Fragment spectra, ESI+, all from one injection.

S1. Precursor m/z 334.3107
55.0548 (0.046) <C4H7+>; 57.0704 (0.149) <C4H9+>; 67.0546 (0.107) <C5H7+>; 69.0702 (0.082) <C5H9+>; 74.0967 (0.033) <C4H12N+>; 81.0701 (0.158) <C6H9+>
83.0857 (0.055) <C6H11+>; 90.9767 (0.095); 95.0856 (0.134) <C7H11+>; 97.0649 (0.066) <C6H9O+>; 109.1016 (0.038) <C8H13+>; 135.1172 (0.033) <C10H15+ (C12H25NO lost)>
158.9642 (0.045); 334.3107 (1.000) <precursor>
Ion formula C22H40NO+; adduct and structure open. Retention time: 421 s.

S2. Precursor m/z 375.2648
70.0655 (0.110) <C4H8N+>; 72.0811 (0.416) <C4H10N+>; 74.0967 (0.069) <C4H12N+>; 81.0701 (0.073) <C6H9+>; 84.0809 (0.069) <C5H10N+>; 90.9767 (0.062)
98.0601 (0.090) <C5H8NO+>; 123.0442 (0.139) <C7H7O2+>; 135.0444 (0.578) <C8H7O2+>; 208.1702 (0.060) <C13H22NO+ (C9H13NO2 lost)>; 229.1222 (0.061) <C15H17O2+ (C7H18N2O lost)>; 317.2068 (0.193)
330.2066 (1.000) <C20H28NO3+ (C2H7N lost)>; 331.2105 (0.196)
Ion formula C22H35N2O3+; adduct and structure open. Class: Benzodioxoles. Retention time: 320 s.

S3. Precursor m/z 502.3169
57.0704 (0.087) <C4H9+>; 69.0339 (0.049) <C4H5O+>; 69.0703 (0.047) <C5H9+>; 85.0650 (0.060) <C5H9O+>; 89.0598 (0.048); 93.0700 (0.053) <C7H9+>
109.0651 (0.046) <C7H9O+>; 111.0807 (0.099) <C7H11O+>; 133.1015 (1.000) <C10H13+>; 134.1050 (0.094); 149.0964 (0.267) <C10H13O+>; 153.0914 (0.067) <C9H13O2+>
171.1017 (0.171) <C9H15O3+>; 189.1123 (0.135) <C9H17O4+>
Ion formula C29H44NO6+; adduct and structure open. Retention time: 376 s.

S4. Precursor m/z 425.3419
67.0546 (0.049) <C5H7+>; 69.0702 (0.122) <C5H9+>; 81.0701 (0.181) <C6H9+>; 83.0856 (0.056) <C6H11+>; 85.0284 (0.057) <C4H5O2+>; 90.9767 (0.055)
95.0856 (0.158) <C7H11+>; 109.1014 (0.144) <C8H13+>; 123.1171 (0.096) <C9H15+>; 137.1329 (0.058) <C10H17+>; 165.0912 (1.000) <C10H13O2+>; 166.0945 (0.097)
191.1071 (0.052) <C12H15O2+>; 205.1228 (0.091) <C13H17O2+>
Ion formula C29H45O2+; adduct and structure open. Retention time: 325 s.

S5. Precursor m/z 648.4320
57.0704 (0.099) <C4H9+>; 71.0859 (0.263) <C5H11+>; 85.1013 (0.145) <C6H13+>; 87.0442 (0.579) <C4H7O2+>; 89.0598 (0.221) <C4H9O2+>; 103.0391 (1.000) <C4H7O3+>
104.0425 (0.073); 121.0651 (0.120) <C8H9O+>; 131.0705 (0.172) <C6H11O3+>; 133.0863 (0.110) <C6H13O3+>; 147.0655 (0.107) <C6H11O4+>; 147.0807 (0.070) <C10H11O+>
247.2061 (0.103) <C17H27O+>; 291.2318 (0.171) <C19H31O2+>
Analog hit: Nonoxynol-9 | CCCCCCCCCc1ccc(OCCOCCOCCOCCOCCOCCOCCOCCOCCO)cc1 | [M+NH4]+ | delta +13.9793 | +O -H2. Ion C33H62NO11+, neutral C33H58O11. The formula is firmer than the structure. Retention time: 348 s.

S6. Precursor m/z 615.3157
91.8890 (0.066); 140.0688 (0.065) <C5H11NNaO2+>; 148.0739 (0.190) <C7H11NNaO+>; 149.0769 (0.074); 151.1120 (0.065) <C10H15O+>; 202.0845 (1.000) <C10H13NNaO2+>
237.2279 (0.068); 297.3014 (0.064) <C17H37N4+>; 311.1364 (0.115); 315.1678 (0.806); 316.1720 (0.103); 327.1682 (0.260) <C17H24N2NaO3+>
334.7451 (0.069); 469.3592 (0.068)
Ion C33H44N4NaO6+, likely [M+Na]+ of C33H44N4O6; structure open. Retention time: 344 s.
Chance of each structure for C33H44N4O6 [M+Na]+: 14% C=CC1=C(C)C(Cc2[nH]c(CC3=C(CCC(=O)O)C(C)C(=CC4NC(=O)C(C)C4CC)N3)c(CCC(=O)O)c2C)NC1=O; 86% not listed

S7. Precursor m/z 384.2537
57.0704 (0.112) <C4H9+>; 81.0701 (0.090) <C6H9+>; 86.0966 (0.305) <C5H12N+>; 91.8893 (0.107); 131.0495 (0.107) <C9H7O+>; 135.0444 (1.000) <C8H7O2+>
136.0477 (0.135); 149.0603 (0.091) <C9H9O2+>; 161.0598 (0.174) <C10H9O2+>; 175.0756 (0.093) <C11H11O2+>; 187.0756 (0.117) <C12H11O2+ (C12H23NO lost)>; 283.1693 (0.136) <C19H23O2+ (C5H11NO lost)>
343.2222 (0.176); 384.2534 (0.460) <precursor>
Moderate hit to guineensine, CC(C)CNC(=O)C=CC=CCCCCCCC=Cc1ccc2c(c1)OCO2; C24H33NO3 as [M+H]+. The formula is firmer than the structure. Chain isomers are possible. Retention time: 370 s.

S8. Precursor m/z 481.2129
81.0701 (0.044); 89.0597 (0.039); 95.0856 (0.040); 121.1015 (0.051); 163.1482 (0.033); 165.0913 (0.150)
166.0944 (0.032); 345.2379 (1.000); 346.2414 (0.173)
Unassigned. Retention time: 358 s.

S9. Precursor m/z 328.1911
72.0811 (0.933) <C4H10N+>; 81.0701 (0.120) <C6H9+>; 84.0811 (0.104) <C5H10N+>; 90.9767 (0.111); 95.0856 (0.162) <C7H11+>; 98.0602 (0.371) <C5H8NO+>
109.1015 (0.113) <C8H13+>; 131.0495 (0.601) <C9H7O+ (C11H19NO2 lost)>; 135.0445 (1.000) <C8H7O2+ (C12H19NO lost)>; 161.0599 (0.604) <C10H9O2+ (C10H17NO lost)>; 199.1123 (0.140) <C14H15O+ (C6H11NO2 lost)>; 229.1225 (0.878) <C15H17O2+ (C5H9NO lost)>
295.2272 (0.216); 328.1911 (0.805) <precursor>
Ion formula C20H26NO3+; adduct and structure open. Class: Benzodioxoles. Retention time: 310 s.

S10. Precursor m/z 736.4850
57.0704 (0.101) <C4H9+>; 71.0858 (0.246) <C5H11+>; 85.1013 (0.114) <C6H13+>; 87.0442 (0.395) <C4H7O2+>; 89.0598 (0.215) <C4H9O2+>; 91.8895 (0.089)
103.0391 (1.000) <C4H7O3+>; 131.0706 (0.069) <C6H11O3+>; 133.0864 (0.112) <C6H13O3+>; 147.0654 (0.102) <C6H11O4+>; 147.0804 (0.063) <C10H11O+>; 175.0971 (0.061) <C8H15O4+>
247.2059 (0.094) <C17H27O+>; 291.2326 (0.156) <C19H31O2+>
Ion C37H70NO13+, likely [M+NH4]+ of C37H66O13; structure open. Class: Phenol ethers. Retention time: 347 s.
Chance of each structure for C37H66O13 [M+NH4]+: 45% CCCCCCCCCc1ccc(OCCOCCOCCOCCOCCOCCOCCOCCOCCOCCOCC(=O)O)cc1; 7% CCC(C)CCC(CC)c1ccc(OCCOCCOCCOCCOCCOCCOCCOCCOCCOCCOCC(=O)O)cc1; 48% not listed

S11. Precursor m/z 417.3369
69.0702 (0.065) <C5H9+>; 81.0701 (0.064) <C6H9+>; 83.0857 (0.070) <C6H11+>; 95.0856 (0.073) <C7H11+>; 109.1014 (0.064) <C8H13+>; 137.0601 (1.000) <C8H9O2+>
138.0635 (0.091); 163.0754 (0.062) <C10H11O2+>; 165.0913 (0.233) <C10H13O2+>; 177.0913 (0.147) <C11H13O2+>; 191.1071 (0.064) <C12H15O2+>; 207.1019 (0.130) <C12H15O3+>
217.1223 (0.071) <C14H17O2+>; 417.3362 (0.164) <precursor>
Ion formula C27H45O3+; adduct and structure open. Retention time: 354 s.

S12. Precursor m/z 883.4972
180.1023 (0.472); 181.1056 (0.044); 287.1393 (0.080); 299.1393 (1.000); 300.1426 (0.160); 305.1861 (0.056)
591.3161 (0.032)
No annotation. Retention time: 322 s.

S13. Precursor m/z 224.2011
57.0704 (0.117) <C4H9+ (C10H17NO lost)>; 67.0546 (0.035) <C5H7+ (C9H19NO lost)>; 69.0703 (0.104) <C5H9+ (C9H17NO lost)>; 81.0337 (0.053) <C5H5O+ (C9H21N lost)>; 81.0701 (0.064) <C6H9+ (C8H17NO lost)>; 83.0493 (0.025) <C5H7O+ (C9H19N lost)>
83.0857 (0.036) <C6H11+ (C8H15NO lost)>; 95.0492 (0.060) <C6H7O+ (C8H19N lost)>; 109.1014 (0.036) <C8H13+ (C6H13NO lost)>; 123.1171 (0.033) <C9H15+ from *C=CC=CCCCCC>; 133.1016 (0.025); 151.1120 (0.069) <C10H15O+ from *C(=O)C=CC=CCCCCC>
168.1385 (0.083) <C10H18NO+ (C4H8 lost)>; 224.2011 (1.000) <precursor>
[M+H]+ of Pellitorine (C14H25NO); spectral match. CCCCCC=CC=CC(=O)NCC(C)C. Retention time: 313 s.

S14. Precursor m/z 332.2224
57.0704 (0.110) <C4H9+>; 58.0656 (0.090) <C3H8N+>; 69.0703 (0.059) <C5H9+>; 72.0811 (0.058) <C4H10N+>; 74.0967 (0.509) <C4H12N+>; 86.0966 (0.061) <C5H12N+>
91.0543 (0.270) <C7H7+>; 95.0856 (0.046) <C7H11+>; 119.0856 (0.096) <C9H11+>; 135.0444 (1.000) <C8H7O2+ (C12H23NO lost)>; 136.0478 (0.123); 210.1861 (0.077) <C13H24NO+ (C7H6O2 lost)>
240.2687 (0.157); 332.2223 (0.150) <precursor>
Ion formula C20H30NO3+; adduct and structure open. Class: Benzodioxoles. Retention time: 324 s.

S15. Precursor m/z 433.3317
69.0702 (0.210) <C5H9+>; 81.0701 (0.198) <C6H9+>; 95.0856 (0.183) <C7H11+>; 107.0858 (0.201) <C8H11+>; 109.1014 (0.182) <C8H13+>; 119.0859 (0.169) <C9H11+>
151.0759 (0.369) <C9H11O2+>; 165.0913 (0.159) <C10H13O2+>; 179.0375 (0.214); 191.1070 (0.235) <C12H15O2+>; 253.1954 (0.474); 271.2058 (1.000) <C19H27O+ (C8H18O3 lost)>
272.2093 (0.240); 289.2168 (0.431) <C19H29O2+ (C8H16O2 lost)>
Ion formula C27H45O4+; adduct and structure open. Retention time: 348 s.

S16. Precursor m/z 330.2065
70.0655 (0.151) <C4H8N+>; 72.0811 (0.682) <C4H10N+>; 84.0809 (0.075) <C5H10N+>; 98.0602 (0.189) <C5H8NO+>; 135.0444 (1.000) <C8H7O2+ (C12H21NO lost)>; 136.0478 (0.076)
208.1699 (0.083) <C13H22NO+ (C7H6O2 lost)>; 229.1224 (0.044) <C15H17O2+ (C5H11NO lost)>; 330.2065 (0.584) <precursor>
Ion formula C20H28NO3+; adduct and structure open. Retention time: 319 s.

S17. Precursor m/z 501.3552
55.0547 (0.021) <C4H7+>; 69.0702 (0.032) <C5H9+>; 81.0700 (0.043) <C6H9+>; 95.0855 (0.035) <C7H11+>; 109.0651 (0.022) <C7H9O+>; 113.9374 (0.023)
130.0060 (0.023); 136.1122 (0.030); 185.9583 (0.025); 196.9229 (0.021); 203.0679 (0.029) <C10H12NaO3+>; 337.2714 (0.078) <C19H38NaO3+ (C10H12O2 lost)>
355.0153 (0.021); 501.3543 (1.000) <precursor>
Ion C29H50NaO5+, likely [M+Na]+ of C29H50O5; structure open. This ion alone may not settle the call. Retention time: 316 s.

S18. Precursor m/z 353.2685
69.0703 (0.158) <C5H9+>; 71.0859 (0.374) <C5H11+>; 81.0702 (0.236) <C6H9+>; 95.0856 (0.207) <C7H11+>; 99.0805 (0.274) <C6H11O+>; 109.0651 (0.168) <C7H9O+>
165.1276 (0.684) <C11H17O+ (C10H20O3 lost)>; 209.1905 (0.188) <C14H25O+ (C7H12O3 lost)>; 289.2527 (0.230) <C20H33O+ (CH2O2 + H2O lost)>; 317.2477 (0.857) <C21H33O2+ (2 H2O lost)>; 318.2516 (0.194); 335.2584 (1.000) <C21H35O3+ (H2O lost)>
336.2619 (0.231); 353.2661 (0.334) <precursor>
Ion C21H37O4+, likely [M+H]+ of C21H36O4; structure open. Retention time: 342 s.

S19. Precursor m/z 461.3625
69.0703 (0.224) <C5H9+>; 81.0701 (0.287) <C6H9+>; 83.0857 (0.100) <C6H11+>; 93.0700 (0.096) <C7H9+>; 95.0856 (0.273) <C7H11+>; 109.1014 (0.116) <C8H13+>
119.0858 (0.107) <C9H11+>; 123.1170 (0.146) <C9H15+>; 149.0964 (0.098) <C10H13O+>; 151.0756 (0.098) <C9H11O2+>; 165.0913 (1.000) <C10H13O2+>; 166.0946 (0.092)
191.1068 (0.169) <C12H15O2+>; 205.1229 (0.130) <C13H17O2+>
Ion formula C29H49O4+; adduct and structure open. Retention time: 327 s.

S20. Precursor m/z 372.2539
81.0701 (0.167) <C6H9+>; 95.0856 (0.181) <C7H11+>; 107.0494 (0.158) <C7H7O+>; 107.0857 (0.148) <C8H11+>; 123.0444 (0.728) <C7H7O2+>; 131.0495 (0.745) <C9H7O+>
137.0239 (0.165) <C7H5O3+>; 149.0599 (0.196) <C9H9O2+>; 161.0599 (0.625) <C10H9O2+>; 163.0756 (0.170) <C10H11O2+>; 167.1306 (0.157); 328.1909 (1.000) <C20H26NO3+ (C3H8 lost)>
329.1946 (0.154); 372.2536 (0.940) <precursor>
Ion C23H34NO3+, likely [M+H]+ of C23H33NO3; structure open. Retention time: 311 s.
Chance of each structure for C23H33NO3 [M+H]+: 12% CC(C)CNC(=O)C=CC=CCCCCCCC=Cc1ccc(O)c(O)c1 (in silico); 4% CC(C)CNC(=O)C=CCCCCCCCC=Cc1ccc2c(c1)OCO2; 3% O=C(C=CCCCCCCCCC=Cc1ccc(O)c(O)c1)N1CCCC1 (in silico); 81% not listed

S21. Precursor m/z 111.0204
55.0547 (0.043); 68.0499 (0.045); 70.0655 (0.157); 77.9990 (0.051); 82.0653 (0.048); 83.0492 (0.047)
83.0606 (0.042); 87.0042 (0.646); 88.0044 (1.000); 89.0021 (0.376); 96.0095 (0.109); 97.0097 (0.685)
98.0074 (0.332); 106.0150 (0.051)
No annotation. Retention time: 354 s.

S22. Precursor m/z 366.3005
81.0701 (0.593) <C6H9+>; 93.0700 (0.353) <C7H9+>; 95.0856 (0.470) <C7H11+>; 107.0857 (0.394) <C8H11+>; 109.1014 (0.367) <C8H13+>; 119.0859 (0.492) <C9H11+>
121.1015 (1.000) <C9H13+>; 123.1172 (0.422) <C9H15+>; 133.1016 (0.333) <C10H13+>; 135.1172 (0.326) <C10H15+>; 161.1326 (0.634) <C12H17+>; 189.1643 (0.581) <C14H21+ (C8H19NO3 lost)>
229.1953 (0.564); 303.2320 (0.627) <C20H31O2+ (C2H9NO lost)>
Ion C22H40NO3+, likely [M+NH4]+ of C22H36O3; structure open. Retention time: 319 s.

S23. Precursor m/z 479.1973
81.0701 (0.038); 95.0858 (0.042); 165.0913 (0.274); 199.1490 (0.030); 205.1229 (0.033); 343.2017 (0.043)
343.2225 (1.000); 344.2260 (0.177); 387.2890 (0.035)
No confident match or formula. Retention time: 365 s.

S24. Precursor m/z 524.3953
81.0701 (0.203) <C6H9+>; 85.0651 (0.085) <C5H9O+>; 93.0701 (0.095) <C7H9+>; 95.0857 (0.227) <C7H11+>; 109.1014 (0.103) <C8H13+>; 119.0859 (0.086) <C9H11+>
121.1016 (0.149) <C9H13+>; 133.1018 (0.099) <C10H13+>; 143.0707 (0.114) <C7H11O3+>; 159.1171 (0.084) <C12H15+>; 161.1329 (0.104) <C12H17+>; 165.0913 (1.000) <C10H13O2+>
187.1483 (0.083) <C14H19+>; 205.1229 (0.084) <C13H17O2+>
Ion formula probably C30H54NO6+. Retention time: 321 s.

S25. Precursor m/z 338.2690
81.0701 (0.450) <C6H9+>; 86.0965 (0.254); 95.0856 (0.342) <C7H11+>; 112.0759 (1.000); 119.0859 (0.240) <C9H11+>; 121.1014 (0.680) <C9H13+>
131.0496 (0.365) <C9H7O+>; 149.1326 (0.251) <C11H17+ (C9H19NO3 lost)>; 161.0598 (0.335) <C10H9O2+ (C10H27NO lost)>; 161.1327 (0.269) <C12H17+ (C8H19NO3 lost)>; 179.1308 (0.505) <C11H17NO+•>; 189.1642 (0.475) <C14H21+ (C6H15NO3 lost)>
229.1954 (0.248) <C17H25+ (C3H11NO3 lost)>; 303.2322 (0.692) <C20H31O2+ (H2O + NH3 lost)>
Ion formula probably C20H36NO3+. Retention time: 321 s.

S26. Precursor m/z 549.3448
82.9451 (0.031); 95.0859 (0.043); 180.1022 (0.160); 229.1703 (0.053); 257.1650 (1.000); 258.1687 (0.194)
Unknown. Retention time: 349 s.

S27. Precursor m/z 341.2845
81.0701 (0.194) <C6H9+>; 83.0857 (0.125) <C6H11+>; 95.0856 (0.240) <C7H11+>; 105.0336 (0.254) <C7H5O+>; 107.0857 (0.145) <C8H11+>; 109.1015 (0.193) <C8H13+>
123.1170 (0.139) <C9H15+>; 135.1172 (0.236) <C10H15+>; 163.0755 (0.285); 187.1486 (0.156) <C14H19+ (C10H18O lost)>; 213.1642 (0.231) <C16H21+ (C8H16O lost)>; 323.2737 (1.000) <C24H35+ (H2O lost)>
324.2769 (0.258); 341.2840 (0.860) <precursor>
Ion formula probably C24H37O+. Retention time: 345 s.

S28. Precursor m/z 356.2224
57.0704 (0.108) <C4H9+>; 67.0546 (0.082) <C5H7+>; 74.0967 (0.167) <C4H12N+>; 90.9767 (0.119); 91.0544 (0.076) <C7H7+>; 131.0495 (0.076) <C9H7O+>
133.1015 (0.092) <C10H13+>; 135.0444 (1.000) <C8H7O2+>; 135.1171 (0.221) <C10H15+>; 136.0477 (0.066); 161.0598 (0.068) <C10H9O2+ (C12H21NO lost)>; 220.9349 (0.068)
255.1378 (0.107) <C17H19O2+ (C5H11NO lost)>; 356.2219 (0.075) <precursor>
Ion formula C22H30NO3+; adduct and structure open. Retention time: 341 s.

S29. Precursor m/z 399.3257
57.0704 (0.221) <C4H9+>; 83.0857 (0.161) <C6H11+>; 85.1013 (0.137) <C6H13+>; 95.0857 (0.172) <C7H11+>; 109.1015 (0.139) <C8H13+>; 121.0650 (0.153) <C8H9O+>
129.0547 (0.146); 137.0602 (1.000) <C8H9O2+>; 151.0757 (0.208) <C9H11O2+>; 163.0758 (0.174) <C10H11O2+>; 165.0913 (0.145) <C10H13O2+>; 177.0915 (0.303) <C11H13O2+>
191.1073 (0.263) <C12H15O2+>; 271.1547 (0.204)
Ion formula C27H43O2+; adduct and structure open. Retention time: 332 s.

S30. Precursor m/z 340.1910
69.0702 (0.095) <C5H9+>; 84.0809 (0.090) <C5H10N+>; 86.0966 (0.156) <C5H12N+>; 112.0759 (1.000) <C6H10NO+>; 113.0792 (0.051); 131.0495 (0.466) <C9H7O+>
138.0918 (0.118) <C8H12NO+>; 161.0598 (0.390) <C10H9O2+ (C11H17NO lost)>; 164.1072 (0.089) <C10H14NO+ (C11H12O2 lost)>; 179.1308 (0.529) <C11H17NO+•>; 180.1341 (0.052); 227.1068 (0.068) <C15H15O2+ (C6H11NO lost)>
255.1016 (0.051) <C16H15O3+ (C5H11N lost)>; 340.1909 (0.948) <precursor>
Ion formula C21H26NO3+; adduct and structure open. Retention time: 323 s.

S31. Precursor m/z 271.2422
81.0701 (0.214) <C6H9+ (C14H22 lost)>; 95.0856 (0.250) <C7H11+ (C13H20 lost)>; 107.0857 (0.175) <C8H11+ (C12H20 lost)>; 109.1015 (0.242) <C8H13+ (C12H18 lost)>; 119.0859 (0.143) <C9H11+ (C11H20 lost)>; 121.1015 (0.203) <C9H13+ (C11H18 lost)>
123.1171 (0.143) <C9H15+ (C11H16 lost)>; 147.1172 (0.129) <C11H15+ (C9H16 lost)>; 149.1328 (0.149) <C11H17+ (C9H14 lost)>; 161.1326 (0.204) <C12H17+ (C8H14 lost)>; 163.1483 (0.135) <C12H19+ (C8H12 lost)>; 175.1485 (0.141) <C13H19+ (C7H12 lost)>
215.1796 (0.172) <C16H23+ (C4H8 lost)>; 271.2422 (1.000) <precursor>
Ion formula C20H31+; adduct and structure open. Retention time: 330 s.

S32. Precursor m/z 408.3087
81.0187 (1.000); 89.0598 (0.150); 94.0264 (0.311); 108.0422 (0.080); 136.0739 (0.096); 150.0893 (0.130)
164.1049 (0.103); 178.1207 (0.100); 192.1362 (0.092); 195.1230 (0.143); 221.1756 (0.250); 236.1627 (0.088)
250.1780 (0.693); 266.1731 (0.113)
Not annotated. Retention time: 420 s.

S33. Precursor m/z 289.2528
81.0701 (0.834) <C6H9+>; 95.0856 (0.792) <C7H11+ (C13H22O lost)>; 107.0857 (0.619) <C8H11+ (C12H22O lost)>; 109.1014 (0.817) <C8H13+ (C12H20O lost)>; 121.1015 (0.723) <C9H13+ (C11H20O lost)>; 123.1171 (0.478) <C9H15+ (C11H18O lost)>
135.1172 (0.499) <C10H15+ (C10H18O lost)>; 149.1328 (0.814) <C11H17+ (C9H16O lost)>; 161.1326 (0.402) <C12H17+ (C8H16O lost)>; 163.1483 (0.387) <C12H19+ (C8H14O lost)>; 175.1484 (0.336) <C13H19+ (C7H14O lost)>; 231.2109 (0.383) <C17H27+ (C3H6O lost)>
271.2422 (0.652) <C20H31+ (H2O lost)>; 289.2527 (1.000) <precursor>
Ion formula C20H33O+; adduct and structure open. Retention time: 328 s.

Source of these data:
Sample origin: Homo sapiens
MS platform: Q Exactive
Preparation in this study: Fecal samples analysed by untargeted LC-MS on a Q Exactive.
Material: feces
Clinical group: inflammatory bowel disease
Project: IBD Stool Samples Metabolomics
Keywords: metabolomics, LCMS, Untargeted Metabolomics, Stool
